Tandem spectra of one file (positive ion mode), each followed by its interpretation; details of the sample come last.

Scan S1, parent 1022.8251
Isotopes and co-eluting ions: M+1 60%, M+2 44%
723.539 -> 28 (C49H71O4+), 677.554 -> 100 (C45H73O4+), 649.523 -> 71 (C43H69O4+), 339.293 -> 41 (C21H39O3+), 173.134 -> 15 (C13H17+), 171.118 -> 18 (C13H15+), 161.133 -> 14 (C12H17+), 159.118 -> 18 (C12H15+), 157.102 -> 16 (C12H13+), 147.118 -> 13 (C11H15+), 145.102 -> 23 (C11H13+), 143.087 -> 15 (C11H11+), 135.118 -> 18 (C10H15+), 133.102 -> 23 (C10H13+), 131.086 -> 31 (C10H11+), 129.071 -> 14 (C10H9+), 121.102 -> 30 (C9H13+), 119.086 -> 27 (C9H11+), 117.071 -> 20 (C9H9+), 109.102 -> 20 (C8H13+), 107.086 -> 24 (C8H11+), 105.071 -> 23 (C8H9+), 95.087 -> 37 (C7H11+), 93.071 -> 30 (C7H9+), 91.055 -> 34 (C7H7+), 83.087 -> 14 (C6H11+), 81.071 -> 40 (C6H9+), 79.055 -> 24 (C6H7+)
Annotation: Tentative composition C67H108NO6+. tR 16.2 min. CE 25.

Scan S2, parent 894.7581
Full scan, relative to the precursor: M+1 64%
623.506 -> 19 (C41H67O4+), 621.491 -> 24 (C41H65O4+), 595.474 -> 5, 575.507 -> 9 (C37H67O4+), 573.491 -> 7 (C37H65O4+), 549.490 -> 100, 313.275 -> 11 (C19H37O3+), 311.239 -> 7 (C22H31O+), 293.227 -> 7, 239.238 -> 6, 237.222 -> 6, 135.118 -> 9 (C10H15+), 133.102 -> 6 (C10H13+), 131.086 -> 7 (C10H11+), 123.118 -> 6 (C9H15+), 121.102 -> 11 (C9H13+), 119.086 -> 6 (C9H11+), 109.102 -> 11 (C8H13+), 107.087 -> 6 (C8H11+), 105.071 -> 5 (C8H9+), 97.102 -> 7 (C7H13+), 95.086 -> 18 (C7H11+), 93.071 -> 8 (C7H9+), 91.055 -> 7 (C7H7+), 85.102 -> 5 (C6H13+), 83.087 -> 10 (C6H11+), 81.071 -> 16 (C6H9+), 79.055 -> 6 (C6H7+)
Annotation: Level 3: TG 54:7 | C57H96O6 | [M+NH4]+. tR 16.2 min. CE 25.

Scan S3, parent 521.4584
521.458 -> 100 (precursor), 285.244 -> 2 (C17H33O3+), 239.238 -> 3, 237.222 -> 5, 219.212 -> 2 (C16H27+), 211.206 -> 6, 209.191 -> 3 (C14H25O+), 191.181 -> 2 (C14H23+), 183.175 -> 1 (C12H23O+), 151.149 -> 1 (C11H19+), 149.133 -> 4 (C11H17+), 139.112 -> 2 (C9H15O+), 137.133 -> 5 (C10H17+), 135.118 -> 8 (C10H15+), 123.118 -> 9 (C9H15+), 121.102 -> 10 (C9H13+), 111.118 -> 5 (C8H15+), 111.081 -> 2 (C7H11O+), 109.102 -> 14 (C8H13+), 107.086 -> 2 (C8H11+), 99.081 -> 1 (C6H11O+), 97.102 -> 7 (C7H13+), 95.086 -> 19 (C7H11+), 93.071 -> 3 (C7H9+), 85.102 -> 6 (C6H13+), 83.087 -> 12 (C6H11+), 81.071 -> 14 (C6H9+), 79.055 -> 2 (C6H7+)
Annotation: The ion is C33H61O4+. Class: Glycerolipids. Estimated probability 1.00. tR 16.5 min. CE 25.

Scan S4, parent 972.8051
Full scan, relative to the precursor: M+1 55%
699.538 -> 35 (C47H71O4+), 651.535 -> 9, 627.537 -> 100 (C41H71O4+), 625.521 -> 17, 623.506 -> 45 (C41H67O4+), 339.291 -> 11, 313.276 -> 17 (C19H37O3+), 203.180 -> 14, 201.165 -> 11 (C15H21+), 173.133 -> 10 (C13H17+), 171.117 -> 10, 161.133 -> 10 (C12H17+), 159.118 -> 10 (C12H15+), 147.117 -> 11 (C11H15+), 145.102 -> 13 (C11H13+), 133.102 -> 19 (C10H13+), 131.086 -> 20 (C10H11+), 121.102 -> 17 (C9H13+), 119.086 -> 23 (C9H11+), 117.071 -> 14 (C9H9+), 109.102 -> 16 (C8H13+), 107.086 -> 12 (C8H11+), 105.071 -> 19 (C8H9+), 95.086 -> 29 (C7H11+), 93.071 -> 18 (C7H9+), 91.055 -> 25 (C7H7+), 81.071 -> 26 (C6H9+), 79.055 -> 16 (C6H7+)
Annotation: Lipid: TG 60:10 (C63H102O6, [M+NH4]+). tR 16.4 min. CE 25.

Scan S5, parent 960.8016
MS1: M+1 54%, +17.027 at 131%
663.538 -> 11 (C44H71O4+), 649.522 -> 7, 647.504 -> 15, 639.539 -> 19 (C42H71O4+), 615.538 -> 100 (C40H71O4+), 353.307 -> 7 (C22H41O3+), 293.228 -> 8 (C22H29+), 203.181 -> 10 (C15H23+), 161.133 -> 8 (C12H17+), 135.117 -> 11 (C10H15+), 133.102 -> 13 (C10H13+), 131.086 -> 10 (C10H11+), 123.118 -> 8 (C9H15+), 121.102 -> 15 (C9H13+), 119.086 -> 9 (C9H11+), 117.071 -> 8 (C9H9+), 109.102 -> 16 (C8H13+), 107.086 -> 10 (C8H11+), 105.071 -> 8 (C8H9+), 103.132 -> 13, 102.129 -> 41, 97.102 -> 8 (C7H13+), 95.086 -> 25 (C7H11+), 93.071 -> 14 (C7H9+), 91.055 -> 13 (C7H7+), 83.086 -> 9 (C6H11+), 81.071 -> 23 (C6H9+), 79.055 -> 9 (C6H7+)
Annotation: The ion is C62H106NO6+. Class: Glycerolipids. Estimated probability 0.99. tR 16.4 min. CE 25.

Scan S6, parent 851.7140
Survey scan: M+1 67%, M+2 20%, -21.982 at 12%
851.713 -> 100 (precursor), 623.508 -> 1 (C39H68NaO4+), 597.488 -> 9 (C37H66NaO4+), 595.473 -> 3 (C37H64NaO4+), 579.518 -> 3, 578.515 -> 4, 577.511 -> 3, 576.505 -> 2, 575.505 -> 6 (C35H68NaO4+), 573.488 -> 1 (C35H66NaO4+), 571.471 -> 2, 569.456 -> 4, 552.499 -> 1, 551.492 -> 2, 550.484 -> 2, 549.485 -> 3, 547.475 -> 3, 265.252 -> 1 (C16H34NaO+), 237.222 -> 1 (C14H30NaO+), 212.917 -> 1, 135.118 -> 1 (C10H15+), 123.118 -> 1 (C9H15+), 121.102 -> 1 (C9H13+), 109.102 -> 1 (C8H13+), 97.102 -> 1 (C7H13+), 95.087 -> 2 (C7H11+), 83.086 -> 2 (C6H11+), 81.071 -> 2 (C6H9+)
Annotation: C53H96NaO6+; most likely C53H96O6 as [M+Na]+. No structure assigned. Class: Glycerolipids. Estimated probability 0.91. tR 16.4 min. CE 25.

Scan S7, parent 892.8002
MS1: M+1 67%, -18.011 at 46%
619.534 -> 45 (C39H71O5+), 601.522 -> 37, 593.518 -> 41 (C37H69O5+), 577.522 -> 100 (C37H69O4+), 575.505 -> 31, 549.490 -> 8 (C35H65O4+), 493.391 -> 10 (C30H53O5+), 477.396 -> 9 (C30H53O4+), 467.375 -> 10, 451.379 -> 10, 339.290 -> 10, 337.276 -> 6 (C21H37O3+), 313.275 -> 12 (C19H37O3+), 265.254 -> 8, 263.238 -> 10, 245.227 -> 10 (C18H29+), 239.239 -> 7 (C16H31O+), 137.133 -> 5 (C10H17+), 135.118 -> 6 (C10H15+), 123.117 -> 6 (C9H15+), 121.102 -> 9 (C9H13+), 111.118 -> 5 (C8H15+), 109.102 -> 15 (C8H13+), 97.102 -> 11 (C7H13+), 95.087 -> 22 (C7H11+), 85.102 -> 5 (C6H13+), 83.087 -> 13 (C6H11+), 81.071 -> 17 (C6H9+)
Annotation: The ion is C55H106NO7+. Class: Glycerolipids. Estimated probability 0.97. tR 16.1 min. CE 25.

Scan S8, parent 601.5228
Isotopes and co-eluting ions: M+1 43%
601.521 -> 100 (precursor), 545.496 -> 2 (C36H65O3+), 265.254 -> 7 (C18H33O+), 263.238 -> 6, 247.243 -> 3 (C18H31+), 245.227 -> 2, 175.149 -> 2 (C13H19+), 165.164 -> 2 (C12H21+), 163.149 -> 3 (C12H19+), 161.133 -> 2 (C12H17+), 151.149 -> 2 (C11H19+), 149.133 -> 5 (C11H17+), 147.118 -> 2 (C11H15+), 137.133 -> 3 (C10H17+), 135.118 -> 8 (C10H15+), 133.102 -> 2 (C10H13+), 123.118 -> 8 (C9H15+), 121.102 -> 9 (C9H13+), 119.086 -> 2 (C9H11+), 111.118 -> 3 (C8H15+), 109.102 -> 12 (C8H13+), 107.086 -> 4 (C8H11+), 97.102 -> 7 (C7H13+), 95.086 -> 20 (C7H11+), 93.071 -> 5 (C7H9+), 83.087 -> 8 (C6H11+), 81.071 -> 18 (C6H9+), 79.055 -> 3 (C6H7+)
Annotation: The ion is C39H69O4+. Class: Glycerolipids. Estimated probability 1.00. tR 16.5 min. CE 25.

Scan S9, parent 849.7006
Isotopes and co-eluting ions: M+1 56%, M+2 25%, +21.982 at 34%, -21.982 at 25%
849.697 -> 100 (precursor), 621.492 -> 1 (C39H66NaO4+), 597.487 -> 3, 595.473 -> 4 (C37H64NaO4+), 593.457 -> 5 (C37H62NaO4+), 576.498 -> 1, 575.504 -> 2 (C35H68NaO4+), 574.489 -> 1, 573.490 -> 2 (C35H66NaO4+), 571.473 -> 4 (C35H64NaO4+), 569.456 -> 3, 567.443 -> 1 (C35H60NaO4+), 549.488 -> 2 (C33H66NaO4+), 547.477 -> 2 (C35H63O4+), 135.118 -> 1 (C10H15+), 123.117 -> 1 (C9H15+), 121.102 -> 1 (C9H13+), 109.102 -> 1 (C8H13+), 95.086 -> 1 (C7H11+), 83.086 -> 1 (C6H11+), 81.071 -> 1 (C6H9+)
Annotation: Tentative composition C53H94NaO6+. tR 16.2 min. CE 25.

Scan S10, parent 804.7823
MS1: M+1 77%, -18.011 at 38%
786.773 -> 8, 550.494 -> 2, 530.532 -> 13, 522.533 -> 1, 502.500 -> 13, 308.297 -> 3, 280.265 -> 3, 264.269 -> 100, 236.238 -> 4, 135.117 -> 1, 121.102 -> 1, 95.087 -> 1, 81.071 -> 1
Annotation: No annotation. tR 16.4 min. CE 25.

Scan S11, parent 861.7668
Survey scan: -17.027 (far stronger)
602.519 -> 37 (C38H68NO4+), 601.511 -> 32 (C38H67NO4+•), 588.501 -> 43, 587.496 -> 56 (C37H65NO4+•), 578.520 -> 26 (C36H68NO4+), 577.514 -> 33 (C36H67NO4+•), 576.504 -> 38 (C36H66NO4+), 575.500 -> 47, 566.515 -> 62, 565.512 -> 100, 564.505 -> 81 (C35H66NO4+), 563.499 -> 62, 562.490 -> 48 (C35H64NO4+), 561.481 -> 41 (C35H63NO4+•), 549.472 -> 35, 531.456 -> 34 (C33H59N2O3+), 337.274 -> 28 (C16H37N2O5+), 313.275 -> 75, 135.117 -> 37 (C10H15+), 123.117 -> 26 (C9H15+), 121.102 -> 42 (C9H13+), 109.102 -> 48 (C8H13+), 107.086 -> 29 (C8H11+), 97.102 -> 30 (C7H13+), 95.086 -> 90 (C7H11+), 93.071 -> 33 (C7H9+), 83.086 -> 36 (C6H11+), 81.071 -> 72 (C6H9+)
Annotation: The ion is C53H101N2O6+. Another ion of the same compound would help confirm this. Estimated probability 0.93. tR 16.4 min. CE 25.

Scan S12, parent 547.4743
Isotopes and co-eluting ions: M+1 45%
547.474 -> 100 (precursor), 311.258 -> 1, 263.238 -> 4, 237.222 -> 9 (C16H29O+), 219.212 -> 4 (C16H27+), 211.207 -> 3 (C14H27O+), 163.149 -> 2 (C12H19+), 153.128 -> 1 (C10H17O+), 151.149 -> 1 (C11H19+), 149.133 -> 5 (C11H17+), 139.112 -> 1 (C9H15O+), 137.133 -> 6 (C10H17+), 135.118 -> 10 (C10H15+), 125.097 -> 1 (C8H13O+), 123.118 -> 9 (C9H15+), 121.102 -> 11 (C9H13+), 111.118 -> 4 (C8H15+), 111.081 -> 1 (C7H11O+), 109.102 -> 10 (C8H13+), 107.086 -> 4 (C8H11+), 99.081 -> 1 (C6H11O+), 97.102 -> 8 (C7H13+), 95.086 -> 18 (C7H11+), 93.071 -> 4 (C7H9+), 85.102 -> 3 (C6H13+), 83.087 -> 11 (C6H11+), 81.071 -> 17 (C6H9+), 79.055 -> 3 (C6H7+)
Annotation: The ion is C35H63O4+. Class: Glycerolipids. Estimated probability 0.99. tR 16.4 min. CE 25.

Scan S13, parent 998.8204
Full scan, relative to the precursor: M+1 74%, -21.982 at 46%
699.538 -> 29 (C47H71O4+), 653.553 -> 100, 651.538 -> 20 (C43H71O4+), 649.522 -> 36, 339.291 -> 19, 203.180 -> 11, 173.133 -> 10 (C13H17+), 171.117 -> 11 (C13H15+), 161.133 -> 9 (C12H17+), 159.117 -> 12 (C12H15+), 147.117 -> 10 (C11H15+), 145.102 -> 16 (C11H13+), 135.117 -> 17 (C10H15+), 133.102 -> 18 (C10H13+), 131.086 -> 21 (C10H11+), 121.102 -> 24 (C9H13+), 119.086 -> 21 (C9H11+), 117.071 -> 15 (C9H9+), 109.102 -> 18 (C8H13+), 107.086 -> 16 (C8H11+), 105.071 -> 21 (C8H9+), 97.102 -> 10 (C7H13+), 95.086 -> 31 (C7H11+), 93.071 -> 22 (C7H9+), 91.055 -> 25 (C7H7+), 83.086 -> 12 (C6H11+), 81.071 -> 30 (C6H9+), 79.055 -> 16 (C6H7+)
Annotation: Lipid: TG 62:11 (C65H104O6, [M+NH4]+). tR 16.4 min. CE 25.

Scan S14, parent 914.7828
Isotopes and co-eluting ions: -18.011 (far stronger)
615.501 -> 3, 603.537 -> 100 (C39H71O4+), 601.521 -> 6, 586.588 -> 2, 585.583 -> 4, 584.579 -> 1, 577.522 -> 2, 575.504 -> 2, 339.291 -> 3, 265.252 -> 7, 264.266 -> 3, 263.258 -> 12, 262.254 -> 18 (C18H32N+), 247.244 -> 2, 149.133 -> 2, 137.133 -> 1, 135.118 -> 4, 133.102 -> 1, 123.118 -> 2, 121.102 -> 4 (C9H13+), 111.117 -> 2, 109.102 -> 4, 97.102 -> 3, 95.087 -> 6 (C7H11+), 93.071 -> 1, 88.113 -> 44, 83.086 -> 4, 81.071 -> 6 (C6H9+)
Annotation: The ion is C57H104NO7+. Class: Glycerolipids. Estimated probability 0.97. tR 16.2 min. CE 25.

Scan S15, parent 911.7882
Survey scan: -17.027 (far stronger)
637.512 -> 28 (C41H67NO4+•), 614.513 -> 24, 613.512 -> 39 (C39H67NO4+•), 612.512 -> 30, 590.515 -> 45, 589.512 -> 61 (C37H67NO4+•), 588.508 -> 42, 578.517 -> 49 (C36H68NO4+), 577.512 -> 84, 576.507 -> 57 (C39H64N2O+•), 575.502 -> 25 (C32H67N2O6+), 339.288 -> 24, 135.118 -> 32 (C10H15+), 133.102 -> 27 (C10H13+), 131.086 -> 32 (C10H11+), 123.117 -> 31 (C9H15+), 121.102 -> 42 (C9H13+), 119.087 -> 33 (C9H11+), 109.102 -> 56 (C8H13+), 107.086 -> 24 (C8H11+), 105.071 -> 30 (C8H9+), 97.102 -> 29 (C7H13+), 96.090 -> 25, 95.086 -> 100 (C7H11+), 93.071 -> 34 (C7H9+), 91.055 -> 28 (C7H7+), 83.087 -> 34 (C6H11+), 81.071 -> 99 (C6H9+)
Annotation: The ion is C57H103N2O6+. Another ion of the same compound would help confirm this. Estimated probability 0.93. tR 16.2 min. CE 25.

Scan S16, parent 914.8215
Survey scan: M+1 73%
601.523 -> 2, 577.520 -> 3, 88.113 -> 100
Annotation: The ion is C58H108NO6+. Class: Glycerolipids. Estimated probability 0.91. tR 16.1 min. CE 25.

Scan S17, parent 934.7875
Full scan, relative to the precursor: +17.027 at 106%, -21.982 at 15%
649.523 -> 9 (C43H69O4+), 647.506 -> 15 (C43H67O4+), 637.522 -> 14 (C42H69O4+), 635.505 -> 6, 589.521 -> 100, 327.291 -> 5, 311.238 -> 6, 293.227 -> 6, 201.164 -> 4, 161.133 -> 4 (C12H17+), 149.133 -> 4, 145.102 -> 4, 135.118 -> 6 (C10H15+), 133.102 -> 6 (C10H13+), 131.086 -> 5 (C10H11+), 123.118 -> 6 (C9H15+), 121.102 -> 9 (C9H13+), 119.086 -> 6 (C9H11+), 109.102 -> 11 (C8H13+), 107.087 -> 6 (C8H11+), 105.071 -> 5 (C8H9+), 97.102 -> 7 (C7H13+), 95.086 -> 18 (C7H11+), 93.071 -> 8 (C7H9+), 91.055 -> 7 (C7H7+), 83.087 -> 7 (C6H11+), 81.071 -> 18 (C6H9+), 79.055 -> 6 (C6H7+)
Annotation: Level 3: TG 57:8 | C60H100O6 | [M+NH4]+. tR 16.4 min. CE 25.

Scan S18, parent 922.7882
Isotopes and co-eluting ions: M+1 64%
649.524 -> 13 (C43H69O4+), 625.522 -> 28 (C41H69O4+), 623.506 -> 24 (C41H67O4+), 601.521 -> 100, 575.504 -> 17, 339.291 -> 20 (C21H39O3+), 337.275 -> 19, 287.238 -> 11, 269.227 -> 15, 265.254 -> 8, 203.180 -> 20 (C15H23+), 147.117 -> 8 (C11H15+), 135.118 -> 11 (C10H15+), 133.102 -> 14 (C10H13+), 131.086 -> 10 (C10H11+), 123.118 -> 11 (C9H15+), 121.102 -> 14 (C9H13+), 119.086 -> 14 (C9H11+), 109.102 -> 18 (C8H13+), 107.086 -> 11 (C8H11+), 105.071 -> 12 (C8H9+), 97.102 -> 8 (C7H13+), 95.086 -> 26 (C7H11+), 93.071 -> 13 (C7H9+), 91.055 -> 13 (C7H7+), 83.086 -> 11 (C6H11+), 81.071 -> 26 (C6H9+), 79.055 -> 10 (C6H7+)
Annotation: triacylglycerol; TG 56:7; C59H100O6; [M+NH4]+. tR 16.4 min. CE 25.

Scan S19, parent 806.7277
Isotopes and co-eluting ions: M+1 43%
603.539 -> 3, 589.522 -> 5 (C38H69O4+), 575.506 -> 25, 563.504 -> 10, 561.490 -> 32 (C36H65O4+), 549.488 -> 15, 547.474 -> 46, 535.474 -> 100, 533.459 -> 37 (C34H61O4+), 521.459 -> 28, 509.459 -> 20 (C32H61O4+), 507.443 -> 28 (C32H59O4+), 237.222 -> 9 (C16H29O+), 225.222 -> 3, 211.207 -> 3, 184.074 -> 13, 149.133 -> 4 (C11H17+), 137.133 -> 4 (C10H17+), 135.118 -> 8 (C10H15+), 123.118 -> 9 (C9H15+), 121.102 -> 8 (C9H13+), 111.118 -> 5 (C8H15+), 109.102 -> 12 (C8H13+), 97.102 -> 9 (C7H13+), 95.086 -> 16 (C7H11+), 85.102 -> 4 (C6H13+), 83.087 -> 10 (C6H11+), 81.071 -> 14 (C6H9+)
Annotation: triacylglycerol; TG 47:2; C50H92O6; [M+NH4]+. tR 16.2 min. CE 25.

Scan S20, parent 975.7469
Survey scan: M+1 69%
975.745 -> 100 (precursor), 719.505 -> 4 (C47H68NaO4+), 693.488 -> 3, 671.504 -> 4, 649.521 -> 1 (C41H70NaO4+), 647.505 -> 8 (C41H68NaO4+), 645.488 -> 4, 628.533 -> 1, 627.529 -> 2, 626.524 -> 1, 625.521 -> 3 (C39H70NaO4+), 351.231 -> 2, 339.292 -> 1 (C21H39O3+), 243.924 -> 1, 135.118 -> 1 (C10H15+), 133.102 -> 2 (C10H13+), 131.086 -> 2 (C10H11+), 122.082 -> 2, 121.102 -> 1 (C9H13+), 119.086 -> 2 (C9H11+), 109.102 -> 2 (C8H13+), 107.086 -> 1 (C8H11+), 105.071 -> 2 (C8H9+), 95.086 -> 3 (C7H11+), 93.071 -> 2 (C7H9+), 91.055 -> 2 (C7H7+), 81.071 -> 3 (C6H9+), 79.055 -> 2 (C6H7+)
Annotation: Tentative composition C63H100NaO6+. tR 16.1 min. CE 25.

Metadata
Acquired on: Thermo Q Exactive Plus Orbitrap
Run type: pooled QC
Method: positive mode, reversed phase C18
Run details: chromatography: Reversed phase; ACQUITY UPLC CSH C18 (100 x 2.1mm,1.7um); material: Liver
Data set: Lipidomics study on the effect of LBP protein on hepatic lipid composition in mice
